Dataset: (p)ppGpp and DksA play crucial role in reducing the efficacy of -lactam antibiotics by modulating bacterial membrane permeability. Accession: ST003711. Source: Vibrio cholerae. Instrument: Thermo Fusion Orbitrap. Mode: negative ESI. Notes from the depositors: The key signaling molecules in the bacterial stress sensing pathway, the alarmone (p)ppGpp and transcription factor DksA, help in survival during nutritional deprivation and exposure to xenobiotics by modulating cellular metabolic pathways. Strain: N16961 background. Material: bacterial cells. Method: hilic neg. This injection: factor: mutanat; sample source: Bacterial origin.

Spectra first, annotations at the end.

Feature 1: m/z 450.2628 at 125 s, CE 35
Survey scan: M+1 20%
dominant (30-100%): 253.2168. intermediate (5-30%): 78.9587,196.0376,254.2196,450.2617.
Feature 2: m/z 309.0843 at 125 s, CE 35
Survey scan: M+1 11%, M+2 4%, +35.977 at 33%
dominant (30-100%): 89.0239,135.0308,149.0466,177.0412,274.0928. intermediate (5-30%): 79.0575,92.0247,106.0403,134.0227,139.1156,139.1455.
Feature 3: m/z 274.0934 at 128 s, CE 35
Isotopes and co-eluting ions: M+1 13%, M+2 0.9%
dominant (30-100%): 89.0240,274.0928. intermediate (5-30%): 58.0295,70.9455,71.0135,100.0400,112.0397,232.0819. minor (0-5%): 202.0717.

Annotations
1 (450.2628): lysophosphatidylethanolamine; LPE 16:1; C21H42NO7P; [M-H]-.
Peak formulas, by exact mass: 78.9587 O3P-; 196.0376 C5H11NO5P-; 253.2168 C16H29O2-; 450.2617 precursor
2 (309.0843): Ion C12H13N4O6-, likely [M-H]- of C12H14N4O6; structure open.
Peak formulas, by exact mass: 89.0239 C3H5O3-; 92.0247 C4H2N3-; 106.0403 C5H4N3-; 135.0308 C5H3N4O-; 149.0466 C6H5N4O-; 177.0412 C7H5N4O2-
3 (274.0934): Composition C11H16NO7-; not identified further.
Peak formulas, by exact mass: 58.0295 C2H4NO-; 71.0135 C3H3O2-; 89.0240 C3H5O3-; 100.0400 C4H6NO2-; 112.0397 C5H6NO2-; 202.0717 C8H12NO5- (loss of C3H4O2); 232.0819 C9H14NO6- (loss of C2H2O); 274.0928 precursor
